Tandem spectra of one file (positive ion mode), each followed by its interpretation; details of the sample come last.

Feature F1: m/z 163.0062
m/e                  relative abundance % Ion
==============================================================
89.006               100                  C3H5OS+ (C2H2O3 lost)
102.985              20                   C3H3O2S+ (C2H4O2 lost)
86.990               18                   C3H3OS+ (C2H4O3 lost)
117.001              10                   C4H5O2S+ (CH2O2 lost)
73.011               8                    C3H5S+ (C2H2O4 lost)
105.001              8                    C3H5O2S+ (C2H2O2 lost)
73.029               2
85.029               1
98.990               1
71.013               1
135.011              1
ID: Ion formula C5H7O4S+; adduct and structure open. Eluted at 1.7 min.

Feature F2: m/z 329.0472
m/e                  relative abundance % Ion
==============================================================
208.028              100                  C6H10NO5S+
210.043              25                   C6H12NO5S+
120.995              17                   C3H5O3S+
120.011              16                   C3H6NO2S+
74.006               15                   C2H4NS+
329.048              13                   C9H17N2O7S2+ precursor
241.032              9                    C6H13N2O4S2+ (C3H4O3 lost)
177.999              8
153.999              8
122.027              7                    C3H8NO2S+
88.039               7                    C3H6NO2+
74.024               6                    C2H4NO2+
164.038              6                    C5H10NO3S+
283.042              5                    C8H15N2O5S2+ (CH2O2 lost)
176.056              5
151.984              5
255.035              4                    C8H15O5S2+ (CH2N2O2 lost)
187.003              4                    C2H7N2O6S+
ID: Likely formula C9H16N2O7S2 ([M+H]+, ion C9H17N2O7S2+). Likely class: Carboxylic acids and derivatives. Eluted at 2.2 min.
Ranked candidates for C9H16N2O7S2 [M+H]+: NC(CSSCC(NC(=O)C(O)CO)C(=O)O)C(=O)O (0.19); NC(CSSCC(N)C(=O)OCC(O)C(=O)O)C(=O)O (in silico) (0.05); other (0.76)

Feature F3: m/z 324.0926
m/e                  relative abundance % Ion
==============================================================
84.045               100                  C4H6NO+
288.071              72                   C11H14NO8+ (2 H2O lost)
226.071              68                   C10H12NO5+ (CH6O5 lost)
97.029               60                   C5H5O2+
208.061              58                   C10H10NO4+
306.082              56                   C11H16NO9+ (H2O lost)
134.060              51
162.055              42
324.092              40                   C11H18NO10+ precursor
260.076              36                   C10H14NO7+ (CH2O2 + H2O lost)
81.034               34
130.050              34                   C5H8NO3+
180.066              32                   C9H10NO3+
126.055              27                   C6H8NO2+
224.056              26                   C10H10NO5+
96.045               19
270.061              18                   C11H12NO7+ (3 H2O lost)
206.045              18                   C10H8NO4+
ID: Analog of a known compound (O=CC(NC(CCC(=O)O)C(=O)O)C(O)C(O)C(O)CO); mass difference +13.9793, +O -H2. (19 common, 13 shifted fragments) Formula C11H17NO10, [M+H]+. Treat the relationship as a lead only. Eluted at 2.6 min.

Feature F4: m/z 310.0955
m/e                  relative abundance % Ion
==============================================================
163.043              100                  C6H11O3S+
84.045               86                   C4H6NO+
226.071              58                   C10H12NO5+ (CH8O2S lost)
127.021              52                   C6H7OS+
126.055              46                   C6H8NO2+
145.032              45                   C6H9O2S+
310.095              42                   C11H20NO7S+ precursor
148.061              42                   C5H10NO4+
130.050              41                   C5H8NO3+
91.021               41                   C3H7OS+
114.055              40                   C5H8NO2+
97.029               32                   C5H5O2+
160.061              31                   C6H10NO4+
75.027               28                   C3H7S+
102.055              28                   C4H8NO2+
180.066              28                   C9H10NO3+
98.060               24                   C5H8NO+
96.044               23                   C5H6NO+
ID: Ion formula probably C11H20NO7S+. Eluted at 2.2 min.

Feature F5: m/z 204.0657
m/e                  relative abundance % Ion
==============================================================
176.071              100                  C10H10NO2+ (CO lost)
158.060              93                   C10H8NO+ (CH2O2 lost)
130.065              84                   C9H8N+ (C2H2O3 lost)
204.066              21                   C11H10NO3+ precursor
114.055              7
126.055              7
97.029               6                    C5H5O2+
96.044               5                    C5H6NO+
84.045               4                    C4H6NO+
148.076              4
103.054              4
85.029               3
157.076              3
131.049              3
138.055              2
131.069              2
186.055              2
168.066              2
ID: Ion formula C11H10NO3+; adduct and structure open. Likely class: Quinolines and derivatives. Eluted at 2.6 min.

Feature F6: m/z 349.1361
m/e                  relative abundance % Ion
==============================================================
175.119              100                  C6H15N4O2+
349.136              33                   C12H21N4O8+ precursor
70.066               31                   C4H8N+
116.071              16                   C5H10NO2+
158.093              8                    C6H12N3O2+
84.081               8                    C5H10N+
130.098              8                    C5H12N3O+
112.087              8                    C5H10N3+
175.144              6                    C8H19N2O2+
72.081               6                    C4H10N+
95.060               5                    C5H7N2+
236.055              4                    C11H10NO5+
71.049               4
217.032              4
129.102              4
115.087              3
331.064              3
235.072              3
ID: Likely formula C12H20N4O8 ([M+H]+, ion C12H21N4O8+). Likely class: Carboxylic acids and derivatives. Eluted at 1.7 min.
Ranked candidates for C12H20N4O8 [M+H]+: N=C(N)NCCCC(NC(=O)C(O)(CC(=O)O)CC(=O)O)C(=O)O (0.17); NC(N)=NCCCC(N)C(=O)OC(=O)CC(O)(CC(=O)O)C(=O)O (0.04); N2-(2-Carboxymethyl-2-hydroxysuccinoyl)arginine, COC(=O)C(O)(CC(=O)O)C(=O)NC(CCCNC(=N)N)C(=O)O (0.03); other (0.76)

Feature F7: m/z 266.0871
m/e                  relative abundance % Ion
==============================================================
230.066              100                  C9H12NO6+ (2 H2O lost)
248.113              80
248.077              75                   C9H14NO7+ (H2O lost)
166.050              72                   C8H8NO3+
122.060              42                   C7H8NO+
212.056              37                   C9H10NO5+ (3 H2O lost)
168.066              28                   C8H10NO3+ (CH6O5 lost)
131.058              28
98.060               27                   C5H8NO+
87.044               26                   C4H7O2+
202.071              23                   C8H12NO5+ (CH2O2 + H2O lost)
230.101              21
194.045              20                   C9H8NO4+ (H8O4 lost)
88.039               20                   C3H6NO2+
97.029               17                   C5H5O2+
148.039              15                   C8H6NO2+
86.060               15                   C4H8NO+
87.032               14
ID: Likely formula C9H15NO8 ([M+H]+, ion C9H16NO8+). Likely class: Carboxylic acids and derivatives. Eluted at 1.6 min.
Ranked candidates for C9H15NO8 [M+H]+: O=C(O)CC(NCC(=O)C(O)C(O)CO)C(=O)O (in silico) (0.12); other (0.88)

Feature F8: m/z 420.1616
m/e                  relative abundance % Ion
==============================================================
301.103              100                  C12H17N2O7+
402.151              68                   C16H24N3O9+ (H2O lost)
114.055              47                   C5H8NO2+
185.092              12                   C8H13N2O3+
86.060               11                   C4H8NO+
257.113              11                   C11H17N2O5+
241.082              9                    C10H13N2O5+
200.056              8                    C8H10NO5+
218.066              8                    C8H12NO6+
286.139              6                    C12H20N3O5+
201.087              5                    C8H13N2O4+
182.045              5                    C8H8NO4+
70.066               5                    C4H8N+
124.076              5                    C7H10NO+
186.077              5                    C8H12NO4+
284.124              4                    C12H18N3O5+
420.162              4                    C16H26N3O10+ precursor
356.146              4                    C15H22N3O7+ (CH2O2 + H2O lost)
ID: Likely formula C16H25N3O10 ([M+H]+, ion C16H26N3O10+). Likely class: Carboxylic acids and derivatives. Eluted at 2.6 min.

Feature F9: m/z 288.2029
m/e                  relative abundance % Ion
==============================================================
288.203              100                  C12H26N5O3+ precursor
70.066               41                   C4H8N+
72.081               39                   C4H10N+
172.108              27                   C7H14N3O2+
130.086              15                   C6H12NO2+
175.119              14                   C6H15N4O2+
142.098              12                   C6H12N3O+
271.176              11                   C12H23N4O3+ (NH3 lost)
112.087              8                    C5H10N3+
229.155              4                    C11H21N2O3+ (CH5N3 lost)
115.087              4                    C5H11N2O+
86.097               4                    C5H12N+
189.135              3                    C7H17N4O2+ (C5H9NO lost)
116.071              3                    C5H10NO2+
228.171              3                    C11H22N3O2+ (CH4N2O lost)
239.150              2                    C11H19N4O2+ (CH7NO lost)
158.093              2                    C6H12N3O2+
98.060               2                    C5H8NO+
ID: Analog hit: Valylarginine | CC(C)C(N)C(=O)NC(CCCN=C(N)N)C(=O)O | [M+H]+ | delta +14.0157 | +CH2. 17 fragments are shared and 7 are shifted. That gives C12H25N5O3 ([M+H]+). Likely change: one more CH2 (methylated form or homolog). Treat the relationship as a lead only. Eluted at 1.7 min.

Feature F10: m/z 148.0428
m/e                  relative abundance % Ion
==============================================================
84.045               100                  C4H6NO+ (CH4OS lost)
102.055              25                   C4H8NO2+ (CH2S lost)
85.011               24                   C4H5S+ (CH5NO2 lost)
130.050              17
86.990               15                   C3H3OS+ (C2H7NO lost)
102.037              14                   C4H8NS+ (CH2O2 lost)
131.016              13                   C5H7O2S+ (NH3 lost)
105.001              9                    C3H5O2S+ (C2H5N lost)
148.043              7                    C5H10NO2S+ precursor
76.022               6                    C2H6NS+ (C3H4O2 lost)
88.039               2
85.048               2
131.053              1
ID: Ion formula C5H10NO2S+; adduct and structure open. Likely class: Carboxylic acids and derivatives. Eluted at 1.7 min.

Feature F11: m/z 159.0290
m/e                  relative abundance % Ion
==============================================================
141.018              100                  C6H5O4+ (H2O lost)
85.029               46                   C4H5O2+ (C2H2O3 lost)
132.081              33
113.023              22                   C5H5O3+ (CH2O2 lost)
87.008               21                   C3H3O3+ (C3H4O2 lost)
115.054              20
84.045               16
159.029              15                   C6H7O5+ precursor
116.986              13
134.997              13
117.057              9
98.975               9
130.065              8
142.065              8
73.029               7                    C3H5O2+ (C3H2O3 lost)
71.013               6                    C3H3O2+ (C3H4O3 lost)
146.962              6
133.065              5
ID: Ion formula C6H7O5+; adduct and structure open. This ion alone may not settle the call. Eluted at 2.6 min.

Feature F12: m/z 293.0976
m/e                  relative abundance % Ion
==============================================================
130.050              100                  C5H8NO3+
84.045               47                   C4H6NO+
142.050              44                   C6H8NO3+
230.066              26                   C9H12NO6+ (CH5NO2 lost)
114.055              25                   C5H8NO2+
240.051              21                   C10H10NO6+ (2 H2O + NH3 lost)
194.045              21                   C9H8NO4+ (CH9NO4 lost)
293.098              17                   C10H17N2O8+ precursor
258.061              16                   C10H12NO7+ (H2O + NH3 lost)
184.061              16                   C8H10NO4+
212.055              10                   C9H10NO5+ (CH7NO3 lost)
166.050              9                    C8H8NO3+
140.071              8                    C7H10NO2+
85.029               8                    C4H5O2+
96.044               7                    C5H6NO+
138.055              7                    C7H8NO2+
276.071              6                    C10H14NO8+ (NH3 lost)
112.051              6
ID: Likely formula C10H16N2O8 ([M+H]+, ion C10H17N2O8+). Likely class: Carboxylic acids and derivatives. Eluted at 1.8 min.

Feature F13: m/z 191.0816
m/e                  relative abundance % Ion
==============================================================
162.055              100                  C9H8NO2+ (CH3N lost)
174.055              24                   C10H8NO2+ (NH3 lost)
173.071              21                   C10H9N2O+ (H2O lost)
146.060              17                   C9H8NO+ (CH3NO lost)
191.083              17                   C10H11N2O2+ precursor
134.060              9                    C8H8NO+ (C2H3NO lost)
118.065              3
155.061              2
172.063              1
97.029               1
106.065              1
91.054               1
ID: Likely formula C10H10N2O2 ([M+H]+, ion C10H11N2O2+). Eluted at 2.5 min.

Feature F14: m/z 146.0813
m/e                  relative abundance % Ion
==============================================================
84.045               100                  C4H6NO+ (C2H6O2 lost)
100.047              92
130.050              51                   C5H8NO3+ (CH4 lost)
72.081               41                   C4H10N+ (C2H2O3 lost)
146.081              35                   C6H12NO3+ precursor
86.060               25                   C4H8NO+ (C2H4O2 lost)
128.042              24
99.044               24                   C5H7O2+ (CH5NO lost)
72.053               23
128.071              18                   C6H10NO2+ (H2O lost)
81.034               17                   C5H5O+ (CH7NO2 lost)
71.050               14                   C4H7O+ (C2H5NO2 lost)
82.065               11                   C5H8N+ (CH2O2 + H2O lost)
110.060              11                   C6H8NO+ (2 H2O lost)
112.112              11
83.049               10                   C5H7O+ (CH5NO2 lost)
111.044              9                    C6H7O2+ (H2O + NH3 lost)
100.076              9                    C5H10NO+ (CH2O2 lost)
ID: Ion formula C6H12NO3+; adduct and structure open. Eluted at 1.5 min.

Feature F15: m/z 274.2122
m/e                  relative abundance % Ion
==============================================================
144.102              100                  C7H14NO2+
84.081               86                   C5H10N+
161.129              83                   C7H17N2O2+
274.212              62                   C13H28N3O3+ precursor
86.097               61                   C5H12N+
129.102              45                   C6H13N2O+
130.050              37                   C5H8NO3+
97.029               34                   C5H5O2+
238.071              22
84.045               16                   C4H6NO+
192.066              8
142.050              8                    C6H8NO3+
114.055              8                    C5H8NO2+
256.081              7
109.029              7                    C6H5O2+
226.071              7
154.050              6
164.071              5
ID: Likely formula C13H27N3O3 ([M+H]+, ion C13H28N3O3+). Likely class: Carboxylic acids and derivatives. Eluted at 2.6 min.

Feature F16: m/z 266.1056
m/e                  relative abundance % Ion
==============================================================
266.106              100                  C10H20NO5S+ precursor
87.044               82                   C4H7O2+
163.043              59                   C6H11O3S+
104.071              56                   C4H10NO2+
230.085              40                   C10H16NO3S+ (2 H2O lost)
182.081              39                   C9H12NO3+ (CH8O2S lost)
98.060               38                   C5H8NO+
127.021              38                   C6H7OS+
91.021               34                   C3H7OS+
86.060               29                   C4H8NO+
164.071              27                   C9H10NO2+
116.071              27                   C5H10NO2+
128.071              21                   C6H10NO2+
103.021              16                   C4H7OS+
145.032              15                   C6H9O2S+
176.092              15                   C7H14NO4+ (C3H6OS lost)
96.045               15                   C5H6NO+
146.081              14                   C6H12NO3+
ID: Likely formula C10H19NO5S ([M+H]+, ion C10H20NO5S+). Eluted at 1.7 min.

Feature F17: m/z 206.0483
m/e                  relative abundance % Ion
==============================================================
142.032              100                  C6H8NOS+ (CH2O2 + H2O lost)
84.045               38                   C4H6NO+
85.029               25                   C4H5O2+
206.048              21                   C7H12NO4S+ precursor
80.050               21                   C5H6N+
114.037              20                   C5H8NS+ (C2H4O4 lost)
189.022              16                   C7H9O4S+ (NH3 lost)
81.034               12                   C5H5O+
86.990               9                    C3H3OS+
160.043              9                    C6H10NO2S+ (CH2O2 lost)
102.055              9                    C4H8NO2+
122.027              8                    C3H8NO2S+ (C4H4O2 lost)
105.001              8                    C3H5O2S+
117.001              8                    C4H5O2S+ (C3H7NO2 lost)
188.038              7                    C7H10NO3S+ (H2O lost)
108.044              6                    C6H6NO+ (CH6O3S lost)
98.990               6                    C4H3OS+
76.022               6                    C2H6NS+
ID: Ion formula C7H12NO4S+; adduct and structure open. Likely class: Carboxylic acids and derivatives. Eluted at 2.2 min.

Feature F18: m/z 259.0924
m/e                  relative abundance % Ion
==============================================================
84.045               100                  C4H6NO+
130.050              55                   C5H8NO3+
242.066              35                   C10H12NO6+ (NH3 lost)
102.055              28                   C4H8NO2+
259.092              22                   C10H15N2O6+ precursor
168.066              22                   C8H10NO3+ (C2H5NO3 lost)
196.061              15                   C9H10NO4+ (CH5NO2 lost)
148.061              14                   C5H10NO4+
85.029               13                   C4H5O2+
101.071              10                   C4H9N2O+
213.088              7                    C9H13N2O4+ (CH2O2 lost)
241.083              6                    C10H13N2O5+ (H2O lost)
195.077              6                    C9H11N2O3+ (CH2O2 + H2O lost)
129.066              5                    C5H9N2O2+
214.072              4                    C9H12NO5+ (CH3NO lost)
167.082              4
127.039              4
150.055              3
ID: Ion formula C10H15N2O6+; adduct and structure open. Eluted at 1.6 min.

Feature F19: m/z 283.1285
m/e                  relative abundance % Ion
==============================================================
84.081               100                  C5H10N+
130.086              24                   C6H12NO2+
220.097              17                   C12H14NO3+ (CH5NO2 lost)
136.076              6                    C8H10NO+
202.087              5                    C12H12NO2+ (CH7NO3 lost)
110.071              4
237.123              3
170.093              3
283.130              3                    C13H19N2O5+ precursor
265.118              3
137.046              2
70.065               1
136.040              1
ID: Likely formula C13H18N2O5 ([M+H]+, ion C13H19N2O5+). Eluted at 1.8 min.

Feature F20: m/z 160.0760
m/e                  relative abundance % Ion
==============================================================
160.076              100                  C10H10NO+ precursor
132.081              19                   C9H10N+ (CO lost)
115.054              10                   C9H7+ (CH3NO lost)
142.086              8
118.065              8                    C8H8N+ (C2H2O lost)
117.057              6                    C8H7N+•
73.065               4
125.060              3
142.065              3                    C10H8N+ (H2O lost)
114.092              3
133.065              3                    C9H9O+ (HCN lost)
87.044               3
105.070              3                    C8H9+ (C2HNO lost)
98.060               3
92.031               3
147.033              3
113.964              2
130.065              2                    C9H8N+ (CH2O lost)
ID: Ion formula C10H10NO+; adduct and structure open. Eluted at 2.1 min.

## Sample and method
Organism or sample type: Solanum lycopersicum
MS platform: Q Exactive
Preparation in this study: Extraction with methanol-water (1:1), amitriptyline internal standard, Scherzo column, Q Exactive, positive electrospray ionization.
Material: Endocarp
Method: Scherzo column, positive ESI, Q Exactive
Extract: methanol-water (1:1)
Project: Tomato Endophyte Positive Mode
